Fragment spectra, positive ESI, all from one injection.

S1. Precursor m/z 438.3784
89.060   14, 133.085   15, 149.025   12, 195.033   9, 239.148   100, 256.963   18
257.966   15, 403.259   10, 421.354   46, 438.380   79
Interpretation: C23H52NO6+; most likely C23H48O6 as [M+NH4]+. No structure assigned. Class: Organooxygen compounds. Retention time: 0.1 min.
Annotated peaks: 438.380 C23H52NO6+ precursor; 421.354 C23H49O6+ (NH3 lost); 239.148 C10H23O6+ (C13H29N lost)
Ranked candidates for C23H48O6 [M+NH4]+: 2-[2-[2-[2-(2-tridecoxyethoxy)ethoxy]ethoxy]ethoxy]ethanol, CCCCCCCCCCCCCOCCOCCOCCOCCOCCO (20%); CCCCCCCCCCCC(C)OCCOCCOCCOCCOCCO (in silico) (8%); CC(C)CC(C)CCCC(C)CCOCCOCCOCCOCCOCCO (3%); something else (69%)

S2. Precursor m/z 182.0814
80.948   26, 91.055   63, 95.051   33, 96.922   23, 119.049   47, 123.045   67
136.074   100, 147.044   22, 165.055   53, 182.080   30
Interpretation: C9H11NO3, seen as [M+H]+. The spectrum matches Tyrosine, NC(Cc1ccc(O)cc1)C(=O)O (MSI level 2). Retention time: 0.4 min.
Annotated peaks: 182.080 C9H12NO3+ precursor; 165.055 C9H9O3+ (NH3 lost); 147.044 C9H7O2+ (H2O + NH3 lost); 123.045 C7H7O2+ (C2H5NO lost); 119.049 C8H7O+ (CH5NO2 lost); 91.055 C7H7+ (C2H5NO3 lost)

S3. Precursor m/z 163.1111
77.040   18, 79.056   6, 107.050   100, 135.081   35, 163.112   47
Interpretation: The ion is C11H15O+. Retention time: 0.6 min.
Annotated peaks: 163.112 C11H15O+ precursor; 135.081 C9H11O+ (C2H4 lost); 107.050 C7H7O+ (C4H8 lost)
Ranked candidates for C11H16O2 [M+H-H2O]+: 1-(4-ethoxyphenyl)propan-1-ol, CCOc1ccc(C(O)CC)cc1 (18%); something else (82%)

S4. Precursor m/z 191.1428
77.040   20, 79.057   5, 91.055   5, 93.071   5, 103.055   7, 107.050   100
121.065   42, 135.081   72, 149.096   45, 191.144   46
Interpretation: C13H19O+; most likely C13H18O as [M+H]+. No structure assigned. Retention time: 0.8 min.
Annotated peaks: 191.144 C13H19O+ precursor; 149.096 C10H13O+ (C3H6 lost); 135.081 C9H11O+ (C4H8 lost); 121.065 C8H9O+ (C5H10 lost); 107.050 C7H7O+ (C6H12 lost); 103.055 C8H7+ (C5H12O lost); 93.071 C7H9+ (C6H10O lost); 91.055 C7H7+ (C6H12O lost)

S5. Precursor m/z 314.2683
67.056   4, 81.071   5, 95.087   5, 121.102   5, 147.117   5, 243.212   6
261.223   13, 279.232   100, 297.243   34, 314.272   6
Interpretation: The ion is C18H36NO3+. Retention time: 0.8 min.
Annotated peaks: 314.272 C18H36NO3+ precursor; 297.243 C18H33O3+ (NH3 lost); 279.232 C18H31O2+ (H2O + NH3 lost); 261.223 C18H29O+ (2 H2O + NH3 lost); 243.212 C18H27+ (H9NO3 lost); 147.117 C11H15+ (C7H21NO3 lost); 121.102 C9H13+ (C9H23NO3 lost); 95.087 C7H11+; 81.071 C6H9+

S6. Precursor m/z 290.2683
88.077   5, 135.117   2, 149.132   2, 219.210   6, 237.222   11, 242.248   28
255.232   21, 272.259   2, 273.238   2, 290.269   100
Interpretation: The ion is C16H36NO3+. Retention time: 0.9 min.
Annotated peaks: 290.269 C16H36NO3+ precursor; 272.259 C16H34NO2+ (H2O lost); 255.232 C16H31O2+ (H2O + NH3 lost); 242.248 C15H32NO+ (CH4O2 lost); 237.222 C16H29O+ (2 H2O + NH3 lost); 219.210 C16H27+ (H9NO3 lost); 149.132 C11H17+ (C5H19NO3 lost); 135.117 C10H15+ (C6H21NO3 lost)

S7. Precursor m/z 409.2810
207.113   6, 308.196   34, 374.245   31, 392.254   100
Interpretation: Ion formula probably C21H37N4O4+. Retention time: 0.9 min.
Annotated peaks: 392.254 C21H34N3O4+ (NH3 lost); 374.245 C21H32N3O3+ (H2O + NH3 lost); 308.196 C16H26N3O3+ (C5H11NO lost); 207.113 C11H15N2O2+

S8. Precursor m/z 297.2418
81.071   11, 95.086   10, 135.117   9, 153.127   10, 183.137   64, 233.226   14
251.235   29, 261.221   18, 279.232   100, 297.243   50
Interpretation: C18H33O3+; most likely C18H32O3 as [M+H]+. No structure assigned. Retention time: 0.9 min.
Annotated peaks: 297.243 C18H33O3+ precursor; 279.232 C18H31O2+ (H2O lost); 261.221 C18H29O+ (2 H2O lost); 233.226 C17H29+ (CH2O2 + H2O lost); 183.137 C11H19O2+ (C7H14O lost); 153.127 C10H17O+ (C8H16O2 lost); 135.117 C10H15+ (C8H18O3 lost); 95.086 C7H11+; 81.071 C6H9+

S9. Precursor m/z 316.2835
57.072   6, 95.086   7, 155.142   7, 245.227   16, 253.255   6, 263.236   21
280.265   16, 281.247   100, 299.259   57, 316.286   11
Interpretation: The ion is C18H38NO3+. Class: Fatty Acyls. Retention time: 1.1 min.
Annotated peaks: 316.286 C18H38NO3+ precursor; 299.259 C18H35O3+ (NH3 lost); 281.247 C18H33O2+ (H2O + NH3 lost); 280.265 C18H34NO+ (2 H2O lost); 263.236 C18H31O+ (2 H2O + NH3 lost); 245.227 C18H29+ (H9NO3 lost); 95.086 C7H11+

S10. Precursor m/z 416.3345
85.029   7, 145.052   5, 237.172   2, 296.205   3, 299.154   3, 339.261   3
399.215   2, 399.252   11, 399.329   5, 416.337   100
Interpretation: acylcarnitine; CAR 16:0;O; C23H45NO5; [M+H]+. Retention time: 1.1 min.
Annotated peaks: 416.337 C23H46NO5+ precursor; 85.029 C4H5O2+

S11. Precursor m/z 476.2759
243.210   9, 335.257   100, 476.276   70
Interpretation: [M+H]+ of LPE 18:3, C23H42NO7P (rule-based lipid annotation). The chain is known only by its carbons and double bonds. Retention time: 1.2 min.
Annotated peaks: 476.276 C23H43NO7P+ precursor; 335.257 C21H35O3+ (C2H8NO4P lost); 243.210 C18H27+

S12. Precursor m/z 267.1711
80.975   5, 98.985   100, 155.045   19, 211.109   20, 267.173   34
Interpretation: Tributyl phosphate, CCCCOP(=O)(OCCCC)OCCCC; C12H27O4P, [M+H]+. No standard was run. Class: Organic phosphoric acids and derivatives. Retention time: 1.2 min.
Annotated peaks: 267.173 C12H28O4P+ precursor; 211.109 C8H20O4P+ (C4H8 lost); 98.985 H4O4P+ (C12H24 lost); 80.975 H2O3P+ (C12H26O lost)
Ranked candidates for C12H27O4P [M+H]+: Tributyl phosphate, CCCCOP(=O)(OCCCC)OCCCC (92%); something else (8%)

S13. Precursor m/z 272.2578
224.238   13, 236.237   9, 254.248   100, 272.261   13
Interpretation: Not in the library, but it fragments like 1-(hydroxyamino)pentadecan-2-ol (CCCCCCCCCCCCCC(O)CNO) offset by +12.0000 = +C. Likely C16H33NO2, observed as [M+H]+. Treat the relationship as a lead only. Retention time: 1.2 min.
Annotated peaks: 272.261 C16H34NO2+ precursor; 254.248 C16H32NO+ (H2O lost); 236.237 C16H30N+ (2 H2O lost); 224.238 C15H30N+ (CH4O2 lost)

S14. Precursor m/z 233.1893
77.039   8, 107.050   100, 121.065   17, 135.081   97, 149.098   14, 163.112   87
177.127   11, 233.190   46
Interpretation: The ion is C16H25O+. Retention time: 1.3 min.
Annotated peaks: 233.190 C16H25O+ precursor; 177.127 C12H17O+ (C4H8 lost); 163.112 C11H15O+ (C5H10 lost); 135.081 C9H11O+ (C7H14 lost); 121.065 C8H9O+ (C8H16 lost); 107.050 C7H7O+ (C9H18 lost); 77.039 C6H5+ (C10H20O lost)

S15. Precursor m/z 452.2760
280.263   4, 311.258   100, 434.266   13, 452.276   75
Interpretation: lysophosphatidylethanolamine; LPE 16:1; C21H42NO7P; [M+H]+. Double-bond position and branching are not determined. Retention time: 1.3 min.
Annotated peaks: 452.276 C21H43NO7P+ precursor; 434.266 C21H41NO6P+ (H2O lost); 311.258 C19H35O3+ (C2H8NO4P lost); 280.263 C18H34NO+ (C3H9O6P lost)

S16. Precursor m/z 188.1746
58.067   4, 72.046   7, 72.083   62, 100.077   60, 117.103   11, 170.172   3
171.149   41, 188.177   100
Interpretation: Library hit: N1-Acetylspermidine; C9H21N3O; [M+H]+; CC(=O)NCCCNCCCCN. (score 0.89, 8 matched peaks). Retention time: 1.3 min.
Annotated peaks: 188.177 C9H22N3O+ precursor; 171.149 C9H19N2O+ (NH3 lost); 117.103 C5H13N2O+ (C4H9N lost); 100.077 C5H10NO+ (C4H12N2 lost)

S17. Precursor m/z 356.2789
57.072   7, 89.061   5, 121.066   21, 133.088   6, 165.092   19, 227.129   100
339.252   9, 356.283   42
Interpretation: The ion is C20H38NO4+. Class: Benzene and substituted derivatives. Retention time: 1.3 min.
Annotated peaks: 356.283 C20H38NO4+ precursor; 339.252 C20H35O4+ (NH3 lost); 227.129 C12H19O4+ (C8H19N lost); 165.092 C10H13O2+ (C10H25NO2 lost); 121.066 C8H9O+

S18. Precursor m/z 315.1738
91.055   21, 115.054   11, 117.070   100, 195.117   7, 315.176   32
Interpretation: Ion formula probably C23H23O+. Retention time: 1.5 min.
Annotated peaks: 315.176 C23H23O+ precursor; 195.117 C15H15+ (C8H8O lost); 117.070 C9H9+ (C14H14O lost); 115.054 C9H7+; 91.055 C7H7+

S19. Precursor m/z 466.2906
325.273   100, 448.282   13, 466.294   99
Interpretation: [M+H]+ of LPE 17:1, C22H44NO7P (rule-based lipid annotation). Retention time: 1.5 min.
Annotated peaks: 466.294 C22H45NO7P+ precursor; 448.282 C22H43NO6P+ (H2O lost); 325.273 C20H37O3+ (C2H8NO4P lost)

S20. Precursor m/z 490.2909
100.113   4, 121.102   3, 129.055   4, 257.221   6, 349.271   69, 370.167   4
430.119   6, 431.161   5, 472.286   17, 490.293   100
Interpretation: Fragments are those of a lysophosphatidylethanolamine. Mass fits LPE 19:3, C24H44NO7P, as [M+H]+. Retention time: 1.5 min.
Annotated peaks: 490.293 C24H45NO7P+ precursor; 472.286 C24H43NO6P+ (H2O lost); 129.055 C6H9O3+; 121.102 C9H13+; 100.113 C6H14N+

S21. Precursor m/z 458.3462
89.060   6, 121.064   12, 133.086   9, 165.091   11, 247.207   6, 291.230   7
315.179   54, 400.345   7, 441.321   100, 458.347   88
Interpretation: C25H48NO6+; most likely C25H44O6 as [M+NH4]+. No structure assigned. Retention time: 1.6 min.
Annotated peaks: 458.347 C25H48NO6+ precursor; 441.321 C25H45O6+ (NH3 lost); 400.345 C23H46NO4+ (C2H2O2 lost); 315.179 C16H27O6+ (C9H21N lost); 247.207 C17H27O+; 165.091 C10H13O2+; 121.064 C8H9O+
Ranked candidates for C25H44O6 [M+NH4]+: CCCCCCC(C)(C)c1ccc(OCCOCCOCCOCCOCCO)cc1 (50%); CCCCCCCCCc1ccc(OCCOCCOCCOCCOCCO)cc1 (6%); CCC(C)CCC(CC)c1ccc(OCCOCCOCCOCCOCCO)cc1 (4%); CCCCCC(C)(CC)c1ccc(OCCOCCOCCOCCOCCO)cc1 (4%); something else (36%)

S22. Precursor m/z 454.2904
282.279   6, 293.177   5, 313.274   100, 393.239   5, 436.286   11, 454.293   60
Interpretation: [M+H]+ of LPE 16:0, C21H44NO7P (rule-based lipid annotation). Retention time: 1.6 min.
Annotated peaks: 454.293 C21H45NO7P+ precursor; 436.286 C21H43NO6P+ (H2O lost); 393.239 C19H38O6P+ (C2H7NO lost); 313.274 C19H37O3+ (C2H8NO4P lost); 282.279 C18H36NO+ (C3H9O6P lost)

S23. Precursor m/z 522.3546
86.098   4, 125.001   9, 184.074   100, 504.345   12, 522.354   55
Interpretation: The ion is C26H53NO7P+. Class: Glycerophospholipids. Retention time: 1.6 min.
Annotated peaks: 522.354 C26H53NO7P+ precursor; 504.345 C26H51NO6P+ (H2O lost); 184.074 C5H15NO4P+; 125.001 C2H6O4P+

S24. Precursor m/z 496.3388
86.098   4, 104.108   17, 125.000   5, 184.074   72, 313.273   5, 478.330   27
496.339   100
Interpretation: [M+H]+ of LPC 16:0, C24H50NO7P (rule-based lipid annotation). Retention time: 1.7 min.
Annotated peaks: 496.339 C24H51NO7P+ precursor; 478.330 C24H49NO6P+ (H2O lost); 313.273 C19H37O3+ (C5H14NO4P lost); 184.074 C5H15NO4P+; 125.000 C2H6O4P+; 104.108 C5H14NO+

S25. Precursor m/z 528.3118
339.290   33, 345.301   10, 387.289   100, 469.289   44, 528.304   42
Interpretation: The ion is C27H47NO7P+. Class: Glycerophospholipids. Retention time: 1.7 min.
Annotated peaks: 528.304 C27H47NO7P+ precursor; 387.289 C25H39O3+ (C2H8NO4P lost); 345.301 C20H41O4+ (C7H6NO3P lost); 339.290 C21H39O3+ (C6H8NO4P lost)

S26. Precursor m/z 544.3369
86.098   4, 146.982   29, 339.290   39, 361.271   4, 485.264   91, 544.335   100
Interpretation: C26H52NNaO7P+; most likely C26H52NO7P as [M+Na]+. No structure assigned. Retention time: 1.7 min.
Annotated peaks: 544.335 C26H52NNaO7P+ precursor; 485.264 C23H43NaO7P+ (C3H9N lost); 361.271 C21H38NaO3+ (C5H14NO4P lost); 339.290 C21H39O3+; 146.982 C2H5NaO4P+; 86.098 C5H12N+

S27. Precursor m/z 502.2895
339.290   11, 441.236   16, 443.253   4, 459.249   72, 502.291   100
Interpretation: Lipid LPE 18:1 (C23H46NO7P, [M+Na]+), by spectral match. The chain is known only by its carbons and double bonds. Belongs to lysophosphatidylethanolamine. Retention time: 1.9 min.
Annotated peaks: 502.291 C23H46NNaO7P+ precursor; 459.249 C21H41NaO7P+ (C2H5N lost); 441.236 C21H39NaO6P+ (C2H7NO lost); 339.290 C21H39O3+ (C2H7NNaO4P lost)

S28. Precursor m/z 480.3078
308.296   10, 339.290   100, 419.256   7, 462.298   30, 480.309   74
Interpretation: Level 3: LPE 18:1 | C23H46NO7P | [M+H]+. Retention time: 2.0 min.
Annotated peaks: 480.309 C23H47NO7P+ precursor; 462.298 C23H45NO6P+ (H2O lost); 419.256 C21H40O6P+ (C2H7NO lost); 339.290 C21H39O3+ (C2H8NO4P lost); 308.296 C20H38NO+ (C3H9O6P lost)

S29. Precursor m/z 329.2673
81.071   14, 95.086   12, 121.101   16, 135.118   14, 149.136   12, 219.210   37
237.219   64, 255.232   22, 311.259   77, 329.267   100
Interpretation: C19H37O4+; most likely C19H36O4 as [M+H]+. No structure assigned. Class: Glycerolipids. Retention time: 2.0 min.
Annotated peaks: 329.267 C19H37O4+ precursor; 311.259 C19H35O3+ (H2O lost); 255.232 C16H31O2+ (C3H6O2 lost); 219.210 C16H27+ (C3H10O4 lost); 135.118 C10H15+ (C9H22O4 lost); 121.101 C9H13+; 95.086 C7H11+

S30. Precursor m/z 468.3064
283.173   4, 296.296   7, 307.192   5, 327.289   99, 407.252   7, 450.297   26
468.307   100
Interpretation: LPE 17:0, C22H46NO7P, [M+H]+; lysophosphatidylethanolamine by its class-specific fragments. Retention time: 2.0 min.
Annotated peaks: 468.307 C22H47NO7P+ precursor; 450.297 C22H45NO6P+ (H2O lost); 327.289 C20H39O3+ (C2H8NO4P lost); 296.296 C19H38NO+ (C3H9O6P lost)

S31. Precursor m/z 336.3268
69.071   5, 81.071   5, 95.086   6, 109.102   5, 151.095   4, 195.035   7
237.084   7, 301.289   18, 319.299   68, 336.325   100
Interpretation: The ion is C22H42NO+. Retention time: 2.1 min.
Annotated peaks: 336.325 C22H42NO+ precursor; 319.299 C22H39O+ (NH3 lost); 301.289 C22H37+ (H2O + NH3 lost); 109.102 C8H13+; 95.086 C7H11+; 81.071 C6H9+

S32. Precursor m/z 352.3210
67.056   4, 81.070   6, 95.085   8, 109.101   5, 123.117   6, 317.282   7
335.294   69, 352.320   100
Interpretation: The ion is C22H42NO2+. Retention time: 2.1 min.
Annotated peaks: 352.320 C22H42NO2+ precursor; 335.294 C22H39O2+ (NH3 lost); 123.117 C9H15+; 109.101 C8H13+; 95.085 C7H11+; 81.070 C6H9+

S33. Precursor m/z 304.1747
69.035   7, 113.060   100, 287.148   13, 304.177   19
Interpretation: The ion is C14H26NO6+. Class: Carboxylic acids and derivatives. Retention time: 2.2 min.
Annotated peaks: 304.177 C14H26NO6+ precursor; 287.148 C14H23O6+ (NH3 lost); 113.060 C6H9O2+ (C8H17NO4 lost)

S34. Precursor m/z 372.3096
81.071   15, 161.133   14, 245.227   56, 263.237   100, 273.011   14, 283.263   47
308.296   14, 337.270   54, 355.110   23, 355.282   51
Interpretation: Lipid MG 18:2 (C21H38O4, [M+NH4]+); chains and positions are not fixed. Retention time: 2.4 min.
Annotated peaks: 308.296 C20H38NO+ (CH2O2 + H2O lost); 283.263 C18H35O2+ (C3H7NO2 lost); 263.237 C18H31O+ (C3H11NO3 lost); 245.227 C18H29+ (C3H13NO4 lost); 161.133 C12H17+; 81.071 C6H9+

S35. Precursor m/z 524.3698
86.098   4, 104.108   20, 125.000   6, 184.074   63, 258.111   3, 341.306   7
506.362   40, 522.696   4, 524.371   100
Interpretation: lysophosphatidylcholine; LPC 18:0; C26H54NO7P; [M+H]+. Retention time: 2.5 min.
Annotated peaks: 524.371 C26H55NO7P+ precursor; 506.362 C26H53NO6P+ (H2O lost); 341.306 C21H41O3+ (C5H14NO4P lost); 258.111 C8H21NO6P+; 184.074 C5H15NO4P+; 125.000 C2H6O4P+; 104.108 C5H14NO+

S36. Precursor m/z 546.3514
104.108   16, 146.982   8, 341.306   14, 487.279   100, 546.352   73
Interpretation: LPC 18:0, C26H54NO7P, [M+Na]+ (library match). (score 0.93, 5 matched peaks). Retention time: 2.5 min.
Annotated peaks: 546.352 C26H54NNaO7P+ precursor; 487.279 C23H45NaO7P+ (C3H9N lost); 341.306 C21H41O3+; 146.982 C2H5NaO4P+

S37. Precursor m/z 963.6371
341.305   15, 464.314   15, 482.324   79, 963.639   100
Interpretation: The ion is C46H97N2O14P2+. Retention time: 2.6 min.
Annotated peaks: 963.639 C46H97N2O14P2+ precursor; 341.305 C21H41O3+

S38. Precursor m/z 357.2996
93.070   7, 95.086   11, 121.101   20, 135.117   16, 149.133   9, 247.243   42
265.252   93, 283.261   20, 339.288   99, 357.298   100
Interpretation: Lipid MG 18:1 (C21H40O4, [M+H]+), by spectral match. (monoacylglycerol). Retention time: 2.8 min.
Annotated peaks: 357.298 C21H41O4+ precursor; 339.288 C21H39O3+ (H2O lost); 265.252 C18H33O+ (C3H8O3 lost); 247.243 C18H31+ (C3H10O4 lost); 149.133 C11H17+; 135.117 C10H15+; 121.101 C9H13+; 95.086 C7H11+; 93.070 C7H9+

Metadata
Species: Homo sapiens
Material: cultured liver cells
Method: positive mode QTOF
Strain: HepG2
Data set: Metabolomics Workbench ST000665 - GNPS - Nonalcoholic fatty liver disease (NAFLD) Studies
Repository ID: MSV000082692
